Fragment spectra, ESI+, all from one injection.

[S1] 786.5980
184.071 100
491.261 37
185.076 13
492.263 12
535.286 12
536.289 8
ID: PC 36:2, C44H84NO8P, [M+H]+; phosphatidylcholine by its class-specific fragments. Observed at 7.3 min.
Fragment ions: 491.261 C23H42NO8P+• | 184.071 C5H15NO4P+

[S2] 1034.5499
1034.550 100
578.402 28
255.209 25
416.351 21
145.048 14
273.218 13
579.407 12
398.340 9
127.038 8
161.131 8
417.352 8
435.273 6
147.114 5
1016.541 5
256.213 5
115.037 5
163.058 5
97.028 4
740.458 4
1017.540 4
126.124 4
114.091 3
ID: The ion is C50H84NO21+. Class: Steroids and steroid derivatives. Confidence 1.00. Observed at 3.2 min.
Fragment ions: 1034.550 precursor | 1017.540 C50H83NO20+• | 578.402 C33H56NO7+ | 435.273 C28H37NO3+• | 398.340 C27H44NO+ | 273.218 C19H29O+ | 255.209 C19H27+ | 163.058 C6H11O5+ | 161.131 C12H17+ | 145.048 C6H9O4+ | 127.038 C6H7O3+ | 115.037 C5H7O3+ | 114.091 C6H12NO+ | 97.028 C5H5O2+

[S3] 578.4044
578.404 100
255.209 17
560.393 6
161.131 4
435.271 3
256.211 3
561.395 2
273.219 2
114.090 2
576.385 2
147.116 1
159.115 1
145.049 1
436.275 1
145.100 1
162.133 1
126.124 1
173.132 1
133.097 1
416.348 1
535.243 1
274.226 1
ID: The ion is C33H56NO7+. Class: Steroids and steroid derivatives. Confidence 1.00. Observed at 3.2 min.
Fragment ions: 578.404 precursor | 560.393 C33H54NO6+ (loss of H2O) | 435.271 C25H39O6+ | 273.219 C19H29O+ | 255.209 C19H27+ | 161.131 C12H17+ | 159.115 C12H15+ | 147.116 C11H15+ | 145.100 C11H13+ | 145.049 C6H9O4+ | 114.090 C6H12NO+

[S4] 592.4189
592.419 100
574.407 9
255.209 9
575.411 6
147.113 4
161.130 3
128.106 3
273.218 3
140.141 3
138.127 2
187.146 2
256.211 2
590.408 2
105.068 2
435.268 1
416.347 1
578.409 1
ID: Ion C34H58NO7+, likely [M+H]+ of C34H57NO7; structure open. Class: Steroids and steroid derivatives. Confidence 0.90. Observed at 3.7 min.
Fragment ions: 592.419 precursor | 575.411 C34H57NO6+• | 574.407 C34H56NO6+ (loss of H2O) | 435.268 C25H39O6+ | 416.347 C27H46NO2+ | 273.218 C19H29O+ | 255.209 C19H27+ | 187.146 C14H19+ | 161.130 C12H17+ | 138.127 C9H16N+ | 128.106 C7H14NO+ | 105.068 C8H9+
Ranked candidates for C34H57NO7 [M+H]+: CC1CCC2(OC3CC4C5CCC6CC(OC7OC(CO)C(O)C(O)C7O)CCC6(C)C5CCC4(C)C3C2C)N(C)C1 (in silico), p=0.18 | not listed, p=0.82

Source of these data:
Organism or sample type: Solanum lycopersicum
Mass spectrometer: maXis
Sample metadata: material: petiole; method: maXis QTOF, C18, positive mode
Title: 3D Nightshade MaXis
Keywords: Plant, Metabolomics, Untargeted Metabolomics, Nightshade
